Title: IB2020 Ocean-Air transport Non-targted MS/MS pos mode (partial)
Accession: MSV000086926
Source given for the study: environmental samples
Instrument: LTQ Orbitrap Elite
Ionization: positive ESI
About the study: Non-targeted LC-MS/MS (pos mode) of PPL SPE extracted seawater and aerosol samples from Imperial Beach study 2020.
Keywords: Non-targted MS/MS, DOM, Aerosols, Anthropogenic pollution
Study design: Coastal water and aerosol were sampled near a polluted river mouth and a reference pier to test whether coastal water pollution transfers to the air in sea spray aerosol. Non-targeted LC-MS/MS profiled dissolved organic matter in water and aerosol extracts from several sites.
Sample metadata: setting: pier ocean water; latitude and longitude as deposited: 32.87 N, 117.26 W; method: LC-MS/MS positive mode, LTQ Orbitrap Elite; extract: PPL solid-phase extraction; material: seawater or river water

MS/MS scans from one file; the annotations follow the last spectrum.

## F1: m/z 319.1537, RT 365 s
* {135.080, 0.05} C9H11O+ (loss of C9H12O4)
* {187.111, 0.05} C13H15O+ (loss of C5H8O4)
* {191.070, 0.06} C11H11O3+ (loss of C7H12O2)
* {199.111, 0.08} C14H15O+ (loss of C4H8O4)
* {211.111, 0.05} C15H15O+ (loss of C3H8O4)
* {213.127, 0.14} C15H17O+ (loss of C3H6O4)
* {217.122, 0.05} C14H17O2+ (loss of C4H6O3)
* {223.111, 0.05} C16H15O+ (loss of C2H8O4)
* {227.142, 0.09} C16H19O+ (loss of C2H4O4)
* {231.137, 0.07} C15H19O2+ (loss of C3H4O3)
* {237.127, 0.05} C17H17O+ (loss of CH6O4)
* {239.142, 0.07} C17H19O+ (loss of CH4O4)
* {241.121, 0.34} C16H17O2+ (loss of C2H6O3)
* {245.079, 0.09} C14H13O4+ (loss of C4H10O)
* {245.152, 0.06} C16H21O2+ (loss of C2H2O3)
* {255.137, 0.51} C17H19O2+ (loss of CH2O2 + H2O)
* {257.153, 0.09} C17H21O2+ (loss of CH2O3)
* {259.095, 0.11} C15H15O4+ (loss of C3H8O)
* {259.132, 0.28} C16H19O3+ (loss of C2H4O2)
* {259.168, 0.05}
* {273.147, 0.28} C17H21O3+ (loss of CH2O2)
* {273.184, 0.06}
* {283.132, 0.24} C18H19O3+ (loss of 2 H2O)
* {283.168, 0.06}
* {301.115, 0.05}
* {301.143, 0.80} C18H21O4+ (loss of H2O)
* {301.178, 0.12}
* {319.152, 1.00} C18H23O5+ precursor
## F2: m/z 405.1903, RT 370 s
* {113.060, 0.03} C6H9O2+
* {135.080, 0.03} C9H11O+
* {144.987, 0.07}
* {146.984, 0.06}
* {165.091, 0.04} C10H13O2+
* {229.142, 0.12} C12H21O4+ (loss of C10H8O3)
* {239.143, 0.04}
* {273.169, 0.03} C14H25O5+ (loss of C8H4O2)
* {295.168, 0.03} C20H23O2+ (loss of C2H6O5)
* {299.163, 0.06} C19H23O3+ (loss of C3H6O4)
* {313.178, 0.05} C20H25O3+ (loss of C2H4O4)
* {323.163, 0.06} C21H23O3+ (loss of CH6O4)
* {327.158, 0.05} C20H23O4+ (loss of C2H6O3)
* {341.137, 0.04} C20H21O5+ (loss of C2H8O2)
* {341.173, 0.10} C21H25O4+ (loss of CH2O2 + H2O)
* {341.210, 0.04}
* {343.187, 0.04}
* {345.169, 0.08} C20H25O5+ (loss of C2H4O2)
* {359.185, 0.10} C21H27O5+ (loss of CH2O2)
* {361.164, 0.06} C20H25O6+ (loss of C2H4O)
* {361.199, 0.04} C21H29O5+ (loss of CO2)
* {369.168, 0.08} C22H25O5+ (loss of 2 H2O)
* {369.205, 0.04}
* {373.165, 0.03}
* {387.141, 0.05}
* {387.179, 0.16} C22H27O6+ (loss of H2O)
* {387.217, 0.04}
* {405.189, 1.00} C22H29O7+ precursor
## F3: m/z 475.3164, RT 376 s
* {95.085, 0.02} C7H11+
* {110.096, 0.02} C7H12N+
* {124.112, 0.01} C8H14N+
* {140.107, 0.01} C8H14NO+
* {154.086, 0.01} C8H12NO2+
* {155.106, 0.01} C9H15O2+
* {180.101, 0.02} C10H14NO2+
* {197.128, 0.02} C10H17N2O2+
* {229.157, 0.04} C16H21O+
* {230.161, 0.01}
* {247.169, 0.04} C16H23O2+
* {248.172, 0.01}
* {258.184, 0.01} C17H24NO+
* {276.195, 0.06} C17H26NO2+ (loss of C10H17NO3)
* {277.198, 0.02}
* {295.201, 0.02} C16H27N2O3+ (loss of C11H16O2)
* {309.216, 0.05} C17H29N2O3+ (loss of C10H14O2)
* {310.220, 0.01}
* {323.232, 0.04} C18H31N2O3+ (loss of C9H12O2)
* {361.248, 0.01} C21H33N2O3+ (loss of C6H10O2)
* {411.300, 0.01} C26H39N2O2+ (loss of CH2O2 + H2O)
* {439.294, 0.02} C27H39N2O3+ (loss of 2 H2O)
* {440.298, 0.01}
* {447.320, 0.01} C26H43N2O4+ (loss of CO)
* {457.305, 0.10} C27H41N2O4+ (loss of H2O)
* {458.308, 0.06}
* {459.311, 0.01}
* {475.315, 1.00} C27H43N2O5+ precursor
## F4: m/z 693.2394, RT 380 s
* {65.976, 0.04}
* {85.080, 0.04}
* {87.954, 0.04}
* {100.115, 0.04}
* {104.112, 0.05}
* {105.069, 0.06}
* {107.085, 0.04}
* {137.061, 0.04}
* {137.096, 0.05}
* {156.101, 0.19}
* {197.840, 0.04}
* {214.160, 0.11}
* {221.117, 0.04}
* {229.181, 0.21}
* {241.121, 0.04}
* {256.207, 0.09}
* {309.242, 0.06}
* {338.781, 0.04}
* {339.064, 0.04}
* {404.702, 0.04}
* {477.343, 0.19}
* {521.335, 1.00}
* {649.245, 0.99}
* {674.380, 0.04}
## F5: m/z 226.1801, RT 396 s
* {138.091, 0.01}
* {180.174, 0.03} C12H22N+ (loss of CH2O2)
* {198.185, 0.01} C12H24NO+ (loss of CO)
* {208.169, 0.20} C13H22NO+ (loss of H2O)
* {226.179, 1.00} C13H24NO2+ precursor
## F6: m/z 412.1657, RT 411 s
* {91.054, 0.02} C7H7+ benzyl/tropylium
* {107.049, 0.15} C7H7O+ hydroxybenzyl
* {261.102, 0.04} C17H13N2O+ (loss of C8H9NO2)
* {278.128, 0.57} C17H16N3O+ (loss of C8H6O2)
* {279.133, 0.03}
* {288.112, 0.10} C18H14N3O+ (loss of C7H8O2)
* {394.155, 0.03}
* {412.164, 1.00} C25H22N3O3+ precursor
## F7: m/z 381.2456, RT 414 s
* {81.069, 0.05} C6H9+
* {93.069, 0.05} C7H9+
* {95.085, 0.04} C7H11+
* {105.069, 0.04} C8H9+
* {107.085, 0.04} C8H11+
* {119.085, 0.03} C9H11+
* {121.064, 0.04} C8H9O+
* {121.101, 0.09} C9H13+
* {123.080, 0.03} C8H11O+
* {133.101, 0.05} C10H13+
* {135.116, 0.03} C10H15+
* {137.096, 0.03} C9H13O+
* {139.111, 0.08} C9H15O+
* {147.080, 0.03} C10H11O+
* {159.117, 0.03} C12H15+
* {161.132, 0.06} C12H17+
* {167.143, 0.04} C11H19O+
* {177.127, 0.19} C12H17O+
* {179.143, 0.03} C12H19O+
* {187.148, 0.04} C14H19+ (loss of C8H18O3S)
* {191.143, 0.05} C13H19O+ (loss of C9H18O2S)
* {197.153, 0.06} C12H21O2+ (loss of C10H16OS)
* {205.158, 0.10} C14H21O+ (loss of C8H16O2S)
* {253.161, 0.03} C15H25OS+ (loss of C7H12O2)
* {297.221, 0.03} C21H29O+ (loss of CH8O2S)
* {315.231, 0.08} C21H31O2+ (loss of CH6OS)
* {333.242, 0.03} C21H33O3+ (loss of CH4S)
* {381.245, 1.00} C22H37O3S+ precursor
## F8: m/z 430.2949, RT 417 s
* {81.033, 0.08} C5H5O+
* {93.069, 0.08} C7H9+
* {95.049, 0.16} C6H7O+
* {96.080, 1.00} C6H10N+
* {97.083, 0.05}
* {107.085, 0.08} C8H11+
* {108.080, 0.05} C7H10N+
* {109.064, 0.18} C7H9O+
* {109.101, 0.10} C8H13+
* {112.075, 0.83} C6H10NO+
* {119.085, 0.07} C9H11+
* {121.064, 0.13} C8H9O+
* {121.101, 0.09} C9H13+
* {124.075, 0.09} C7H10NO+
* {126.091, 0.14} C7H12NO+
* {133.101, 0.06} C10H13+
* {135.080, 0.07} C9H11O+
* {135.116, 0.06} C10H15+
* {142.086, 0.08} C7H12NO2+
* {145.101, 0.06} C11H13+
* {147.116, 0.07} C11H15+
* {161.132, 0.06} C12H17+
* {187.147, 0.06} C14H19+
* {192.102, 0.07} C11H14NO2+
* {336.252, 0.08} C20H34NO3+ (loss of C6H6O)
* {394.273, 0.06} C26H36NO2+ (loss of 2 H2O)
* {412.284, 0.07} C26H38NO3+ (loss of H2O)
* {430.294, 0.78} C26H40NO4+ precursor
## F9: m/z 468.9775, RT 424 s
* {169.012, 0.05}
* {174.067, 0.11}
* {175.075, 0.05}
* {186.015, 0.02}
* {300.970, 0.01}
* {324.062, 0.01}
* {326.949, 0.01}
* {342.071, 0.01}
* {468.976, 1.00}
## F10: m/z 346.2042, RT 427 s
* {110.059, 0.11} C6H8NO+
* {128.070, 0.16} C6H10NO2+
* {129.054, 0.03}
* {135.116, 0.07} C10H15+
* {153.127, 0.02}
* {158.063, 0.26} C7H12NOS+ (loss of C10H20O3)
* {159.047, 0.08} C7H11O2S+ (loss of C10H21NO2)
* {176.073, 1.00} C7H14NO2S+ (loss of C10H18O2)
* {177.077, 0.02}
* {194.084, 0.93} C7H16NO3S+ (loss of C10H16O)
* {280.189, 0.03}
* {298.200, 0.45} C16H28NO4+ (loss of CH4S)
* {299.204, 0.02}
* {328.193, 0.17} C17H30NO3S+ (loss of H2O)
* {346.203, 0.16} C17H32NO4S+ precursor
## F11: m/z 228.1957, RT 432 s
* {67.054, 0.07} C5H7+ (loss of C8H19NO2)
* {69.069, 0.07} C5H9+ (loss of C8H17NO2)
* {81.069, 0.17} C6H9+ (loss of C7H17NO2)
* {83.085, 0.23} C6H11+ (loss of C7H15NO2)
* {95.085, 0.58} C7H11+ (loss of C6H15NO2)
* {97.064, 0.06} C6H9O+ (loss of C7H17NO)
* {97.101, 0.25} C7H13+ (loss of C6H13NO2)
* {107.085, 0.05} C8H11+ (loss of C5H15NO2)
* {109.101, 0.54} C8H13+ (loss of C5H13NO2)
* {111.080, 0.11} C7H11O+ (loss of C6H15NO)
* {111.116, 0.05} C8H15+ (loss of C5H11NO2)
* {119.085, 0.13} C9H11+ (loss of C4H15NO2)
* {123.116, 0.10} C9H15+ (loss of C4H11NO2)
* {129.090, 0.07} C7H13O2+ (loss of C6H13N)
* {133.101, 0.21} C10H13+ (loss of C3H13NO2)
* {135.116, 0.07} C10H15+ (loss of C3H11NO2)
* {137.096, 0.10}
* {147.116, 0.13} C11H15+ (loss of C2H11NO2)
* {149.132, 0.08} C11H17+ (loss of C2H9NO2)
* {151.111, 0.05} C10H15O+ (loss of C3H11NO)
* {151.147, 0.16} C11H19+ (loss of C2H7NO2)
* {155.106, 0.05} C9H15O2+ (loss of C4H11N)
* {165.163, 0.05} C12H21+ (loss of CH5NO2)
* {175.147, 1.00} C13H19+ (loss of 2 H2O + NH3)
* {193.158, 0.57} C13H21O+ (loss of H2O + NH3)
* {210.184, 0.61} C13H24NO+ (loss of H2O)
* {211.168, 0.20} C13H23O2+ (loss of NH3)
* {228.195, 0.43} C13H26NO2+ precursor
## F12: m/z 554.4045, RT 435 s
* {69.069, 0.02}
* {95.085, 0.04} C7H11+
* {121.100, 0.03} C9H13+
* {135.080, 0.02} C9H11O+
* {156.101, 0.11} C8H14NO2+
* {198.148, 0.03} C11H20NO2+
* {220.168, 0.08} C14H22NO+
* {235.166, 0.03}
* {238.179, 0.07} C14H24NO2+
* {266.211, 0.03} C16H28NO2+
* {276.193, 0.03} C17H26NO2+
* {284.160, 0.02}
* {284.221, 0.07} C16H30NO3+
* {294.207, 0.07}
* {310.695, 0.02}
* {312.215, 0.31} C17H30NO4+
* {324.251, 0.03} C19H34NO3+
* {342.275, 0.02}
* {365.179, 0.02}
* {426.292, 0.03}
* {444.342, 0.07}
* {462.355, 0.12} C28H48NO4+ (loss of C3H8O3)
* {480.367, 0.15} C28H50NO5+ (loss of C3H6O2)
* {500.371, 0.06} C31H50NO4+ (loss of 3 H2O)
* {518.381, 0.36} C31H52NO5+ (loss of 2 H2O)
* {536.305, 0.10}
* {536.391, 0.53} C31H54NO6+ (loss of H2O)
* {554.406, 1.00} C31H56NO7+ precursor

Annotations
F1 (319.1537): Ion formula C18H23O5+; adduct and structure open.
F2 (405.1903): C22H29O7+; most likely C22H28O7 as [M+H]+. No structure assigned.
F3 (475.3164): Ion formula C27H43N2O5+; adduct and structure open.
F4 (693.2394): No annotation.
F5 (226.1801): Ion formula C13H24NO2+; adduct and structure open. Confidence 0.99.
F6 (412.1657): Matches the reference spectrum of Coelenteramide. Formula C25H21N3O3, ion [M+H]+, structure O=C(Cc1ccc(O)cc1)Nc1ncc(-c2ccc(O)cc2)nc1Cc1ccccc1. Belongs to Benzene and substituted derivatives.
F7 (381.2456): Formula only (level 4): ion C22H37O3S+; adduct uncertain.
F8 (430.2949): Ion formula C26H40NO4+; adduct and structure open.
F9 (468.9775): Not annotated.
F10 (346.2042): Ion formula probably C17H32NO4S+.
F11 (228.1957): Ion formula C13H26NO2+; adduct and structure open. Class: Fatty Acyls. Confidence 1.00.
F12 (554.4045): C31H56NO7+; most likely C31H55NO7 as [M+H]+. No structure assigned. Confidence 0.70.
